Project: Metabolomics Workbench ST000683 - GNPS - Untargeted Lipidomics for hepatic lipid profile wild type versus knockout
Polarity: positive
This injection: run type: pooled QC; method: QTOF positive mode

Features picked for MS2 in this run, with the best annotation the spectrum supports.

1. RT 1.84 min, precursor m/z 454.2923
282.279(507) (C18H36NO+) / 313.274(7187) (C19H37O3+) / 393.239(537) (C19H38O6P+ (C2H7NO lost)) / 436.280(2780) (C21H43NO6P+ (H2O lost)) / 454.292(9999) (precursor)
Call: [M+H]+ of LPE 16:0, C21H44NO7P (rule-based lipid annotation). The spectrum gives chain length, not branching or attachment site.

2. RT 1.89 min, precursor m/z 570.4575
89.061(476) (C4H9O2+) / 133.086(1012) (C6H13O3+) / 146.982(335) / 177.112(644) (C8H17O4+) / 365.305(429) / 371.228(4682) (C16H35O9+) / 511.280(2988) / 512.361(731) / 553.430(710) (C29H61O9+ (NH3 lost)) / 570.457(9999) (precursor)
Call: C29H64NO9+; most likely C29H60O9 as [M+NH4]+. No structure assigned.
Ranked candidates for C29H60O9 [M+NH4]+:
- CCCCCCCCCCCC(C)OCCOCCOCCOCCOCCOCCOCCOCCO, p=23%
- CCCCCCCCCCCCCOCCOCCOCCOCCOCCOCCOCCOCCO, p=6%
- CCCCCCC(CCCCCC)OCCOCCOCCOCCOCCOCCOCCOCCO (in silico), p=3%
- not listed, p=68%

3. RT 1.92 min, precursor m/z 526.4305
89.061(483) / 133.086(1130) / 177.112(534) / 221.137(173) / 239.149(150) / 283.174(185) / 327.202(4838) (C14H31O8+) / 509.406(1127) (C27H57O8+ (NH3 lost)) / 526.431(9999) (precursor)
Call: C27H60NO8+; most likely C27H56O8 as [M+NH4]+. No structure assigned.

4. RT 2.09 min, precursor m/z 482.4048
89.061(1083) / 133.086(1806) / 177.112(1047) / 195.123(266) / 239.150(299) / 283.176(8378) (C12H27O7+) / 465.379(3198) (C25H53O7+ (NH3 lost)) / 482.405(9999) (precursor)
Call: C25H56NO7+; most likely C25H52O7 as [M+NH4]+. No structure assigned. Class: Organooxygen compounds.
Ranked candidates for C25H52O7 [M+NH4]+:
- CCCCCCCCCCCCCOCCOCCOCCOCCOCCOCCO, p=22%
- CCCCCCCCCCCC(C)OCCOCCOCCOCCOCCOCCO (in silico), p=10%
- not listed, p=68%

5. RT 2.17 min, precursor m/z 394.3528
89.060(1579) / 133.086(1651) / 151.096(497) (C6H15O4+) / 177.112(594) / 195.123(9999) (C8H19O5+) / 377.327(7358) (C21H45O5+ (NH3 lost)) / 394.353(5668) (precursor)
Call: C21H48NO5+; most likely C21H44O5 as [M+NH4]+. No structure assigned.
Ranked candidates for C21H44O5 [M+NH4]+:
- 2-[2-[2-(2-tridecoxyethoxy)ethoxy]ethoxy]ethanol, CCCCCCCCCCCCCOCCOCCOCCOCCO, p=26%
- 2-[2-[2-[2-(11-methyldodecoxy)ethoxy]ethoxy]ethoxy]ethanol, CC(C)CCCCCCCCCCOCCOCCOCCOCCO, p=3%
- not listed, p=71%

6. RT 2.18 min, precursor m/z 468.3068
89.059(253) (C4H9O2+) / 283.172(480) / 296.290(210) / 327.287(3730) / 407.259(246) / 427.197(201) / 433.318(355) / 450.296(2308) (C22H45NO6P+ (H2O lost)) / 451.363(466) / 468.307(9999) (precursor)
Call: lysophosphatidylethanolamine; LPE 17:0; C22H46NO7P; [M+H]+. Branching and the place of the chain on the backbone are not determined.

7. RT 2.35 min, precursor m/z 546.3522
104.108(1127) (C5H14NO+) / 146.981(547) (C2H5NaO4P+) / 341.304(1050) (C21H41O3+) / 443.253(259) (C21H41NaO6P+) / 487.278(9433) (C23H45NaO7P+ (C3H9N lost)) / 544.612(189) / 546.350(9999) (precursor)
Call: LPC 18:0, C26H54NO7P, [M+Na]+ (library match). The spectrum gives chain length, not branching or attachment site.

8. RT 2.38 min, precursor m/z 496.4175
89.061(832) / 104.107(301) / 133.086(1166) / 177.111(673) / 184.073(1412) / 239.150(218) / 283.176(6078) (C12H27O7+) / 478.332(368) / 479.393(1720) (C26H55O7+ (NH3 lost)) / 496.420(9999) (precursor)
Call: C26H58NO7+; most likely C26H54O7 as [M+NH4]+. No structure assigned.
Ranked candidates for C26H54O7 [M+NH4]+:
- 3,6,9,12,15,18-Hexaoxadotriacontan-1-ol, CCCCCCCCCCCCCCOCCOCCOCCOCCOCCOCCO, p=48%
- CCCCCCCCCCCCC(C)OCCOCCOCCOCCOCCOCCO (in silico), p=5%
- not listed, p=47%

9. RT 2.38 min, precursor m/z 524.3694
86.098(419) / 104.107(1498) (C5H14NO+) / 125.000(735) (C2H6O4P+) / 184.073(4719) (C5H15NO4P+) / 258.110(588) (C8H21NO6P+) / 341.306(1200) (C21H41O3+) / 447.288(577) (C23H44O6P+ (C3H11NO lost)) / 506.360(6796) (C26H53NO6P+ (H2O lost)) / 522.705(646) / 524.370(9999) (precursor)
Call: Fragments are those of a lysophosphatidylcholine. Mass fits LPC 18:0, C26H54NO7P, as [M+H]+. Branching and the place of the chain on the backbone are not determined.

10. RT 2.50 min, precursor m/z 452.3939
89.061(1223) / 133.086(1926) / 151.096(193) / 177.110(646) / 195.125(325) / 239.149(9242) (C10H23O6+) / 435.368(4172) (C24H51O6+ (NH3 lost)) / 452.395(9999) (precursor)
Call: C24H54NO6+; most likely C24H50O6 as [M+NH4]+. No structure assigned.
Ranked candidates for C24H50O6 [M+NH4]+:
- CCCCCCCCCCCCCCOCCOCCOCCOCCOCCO, p=43%
- CCCCCCCCCCCCC(C)OCCOCCOCCOCCOCCO (in silico), p=5%
- not listed, p=52%

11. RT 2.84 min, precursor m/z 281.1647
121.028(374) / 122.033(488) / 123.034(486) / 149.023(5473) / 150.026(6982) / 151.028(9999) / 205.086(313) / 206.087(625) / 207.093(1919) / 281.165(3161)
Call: No annotation.

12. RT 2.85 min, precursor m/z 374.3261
95.086(519) (C7H11+) / 121.102(872) (C9H13+) / 135.117(911) (C10H15+) / 149.133(568) (C11H17+) / 247.242(2430) (C18H31+) / 265.253(6044) (C18H33O+) / 283.263(1271) (C18H35O2+ (C3H9NO2 lost)) / 339.290(8505) (C21H39O3+ (H2O + NH3 lost)) / 357.301(9999) (C21H41O4+ (NH3 lost)) / 374.328(3469) (precursor)
Call: [M+NH4]+ of MG 18:1, C21H40O4.

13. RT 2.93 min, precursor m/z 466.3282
133.084(70) / 155.012(95) / 294.314(2179) (C20H40N+) / 312.326(1257) (C20H42NO+) / 392.290(329) / 448.265(53) / 448.317(1543) (C23H47NO5P+ (H2O lost)) / 449.373(99) / 449.396(77) / 466.330(9999) (precursor)
Call: C23H49NO6P+; most likely C23H48NO6P as [M+H]+. No structure assigned.

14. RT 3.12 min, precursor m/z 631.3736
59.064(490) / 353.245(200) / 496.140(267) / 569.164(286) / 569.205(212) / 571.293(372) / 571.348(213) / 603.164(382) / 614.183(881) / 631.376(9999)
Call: No annotation.

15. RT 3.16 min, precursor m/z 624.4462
165.090(3750) (C10H13O2+) / 429.373(216) / 431.387(9999) (C29H51O2+) / 607.422(1431) (C35H59O8+ (NH3 lost)) / 624.445(6269) (precursor)
Call: C35H62NO8+; most likely C35H58O8 as [M+NH4]+. No structure assigned.
Ranked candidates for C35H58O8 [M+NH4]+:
- Cc1c(C)c2c(c(C)c1OC1OC(C(=O)O)C(O)C(O)C1O)CCC(C)(CCCC(C)CCCC(C)CCCC(C)C)O2 (in silico), p=23%
- not listed, p=77%

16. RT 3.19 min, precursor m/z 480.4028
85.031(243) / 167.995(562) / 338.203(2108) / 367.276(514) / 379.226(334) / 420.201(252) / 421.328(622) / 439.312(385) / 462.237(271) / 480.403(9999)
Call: No annotation.

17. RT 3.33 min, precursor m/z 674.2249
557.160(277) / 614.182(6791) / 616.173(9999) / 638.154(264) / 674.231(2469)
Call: No confident match or formula.

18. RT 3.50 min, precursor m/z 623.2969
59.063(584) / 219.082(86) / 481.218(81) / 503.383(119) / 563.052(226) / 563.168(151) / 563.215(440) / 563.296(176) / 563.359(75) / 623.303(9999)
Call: No annotation.

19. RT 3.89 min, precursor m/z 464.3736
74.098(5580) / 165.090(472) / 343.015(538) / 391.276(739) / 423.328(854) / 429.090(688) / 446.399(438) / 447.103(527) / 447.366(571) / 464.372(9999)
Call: Not annotated.

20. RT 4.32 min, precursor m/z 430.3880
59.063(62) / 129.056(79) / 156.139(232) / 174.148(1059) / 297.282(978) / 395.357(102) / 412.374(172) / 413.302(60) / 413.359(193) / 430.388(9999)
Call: Unknown.

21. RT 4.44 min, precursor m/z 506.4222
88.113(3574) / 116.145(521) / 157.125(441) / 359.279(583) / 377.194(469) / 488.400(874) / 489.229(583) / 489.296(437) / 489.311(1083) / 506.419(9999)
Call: No annotation.

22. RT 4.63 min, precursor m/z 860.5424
269.228(198) / 361.275(8637) (C23H37O3+) / 385.274(9315) / 671.504(392) / 825.507(1099) (C48H74O9P+ (H2O + NH3 lost)) / 843.516(4536) (C48H76O10P+ (NH3 lost)) / 860.550(9999) (precursor)
Call: Best ion formula, uncertain: C48H79NO10P+.

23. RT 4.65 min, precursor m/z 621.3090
223.052(1059) (C11H12O3P+) / 271.206(909) (C19H27O+) / 279.115(1180) (C15H20O3P+) / 335.178(1256) / 397.060(465) (C17H19O7P2+) / 433.155(518) (C19H31O7P2+) / 453.123(1837) (C21H27O7P2+) / 509.184(4799) (C25H35O7P2+) / 565.248(3654) (C29H43O7P2+ (C4H8 lost)) / 621.309(9999) (precursor)
Call: C33H51O7P2+; most likely C33H50O7P2 as [M+H]+. No structure assigned. Class: Benzene and substituted derivatives.
Ranked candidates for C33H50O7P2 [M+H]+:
- CC(C)(C)c1ccc(OP2OCC3(CO2)COP(=O)(Oc2ccc(C(C)(C)C)cc2C(C)(C)C)OC3)c(C(C)(C)C)c1, p=30%
- CC(C)(C)c1ccc(OP2(=O)OCC3(CO2)COP(=O)(c2ccc(C(C)(C)C)cc2C(C)(C)C)OC3)c(C(C)(C)C)c1 (in silico), p=4%
- not listed, p=66%

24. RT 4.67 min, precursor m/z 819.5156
269.229(287) / 337.273(4426) (C21H37O3+) / 339.288(257) (C21H39O3+) / 361.273(3215) (C23H37O3+) / 385.274(2590) (C25H37O3+) / 647.502(396) / 759.492(1153) (C44H72O8P+ (C2H4O2 lost)) / 801.488(300) / 801.526(300) / 819.519(9999) (precursor)
Call: Best ion formula, uncertain: C46H76O10P+.

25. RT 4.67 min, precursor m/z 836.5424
269.227(245) / 337.275(9999) (C21H37O3+) / 361.274(8730) (C23H37O3+) / 385.274(8070) (C25H37O3+) / 647.503(484) / 783.494(357) / 801.504(2197) (C46H74O9P+ (H2O + NH3 lost)) / 819.517(6230) (C46H76O10P+ (NH3 lost)) / 836.542(7040) (precursor)
Call: C46H79NO10P+; most likely C46H75O10P as [M+NH4]+. No structure assigned. Class: Glycerophospholipids.

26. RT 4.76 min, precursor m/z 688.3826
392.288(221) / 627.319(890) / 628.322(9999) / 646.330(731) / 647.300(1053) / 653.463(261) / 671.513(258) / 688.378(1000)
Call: No annotation.

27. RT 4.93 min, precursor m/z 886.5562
385.274(9652) (C25H37O3+) / 387.290(9999) (C25H39O3+) / 697.518(359) / 851.524(1172) (C50H76O9P+ (H2O + NH3 lost)) / 869.530(4480) (C50H78O10P+ (NH3 lost)) / 886.557(7436) (precursor)
Call: C50H81NO10P+; most likely C50H77O10P as [M+NH4]+. No structure assigned.

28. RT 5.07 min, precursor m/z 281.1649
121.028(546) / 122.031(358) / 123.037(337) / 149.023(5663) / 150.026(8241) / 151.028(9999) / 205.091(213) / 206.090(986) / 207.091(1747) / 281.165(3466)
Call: No annotation.

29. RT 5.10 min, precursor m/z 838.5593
339.289(9999) (C21H39O3+) / 385.274(7802) / 649.518(398) / 803.521(1112) (C46H76O9P+ (H2O + NH3 lost)) / 821.533(3530) (C46H78O10P+ (NH3 lost)) / 838.559(4421) (precursor)
Call: Best ion formula, uncertain: C46H81NO10P+.

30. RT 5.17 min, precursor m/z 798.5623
149.023(192) / 184.073(1924) (C5H15NO4P+) / 339.288(215) / 340.290(192) / 362.278(115) / 391.283(902) (C24H39O4+) / 496.337(232) (C24H51NO7P+) / 780.552(5473) (C44H79NO8P+ (H2O lost)) / 798.564(9999) (precursor)
Call: C44H81NO9P+; most likely C44H80NO9P as [M+H]+. No structure assigned. Class: Glycerophospholipids.
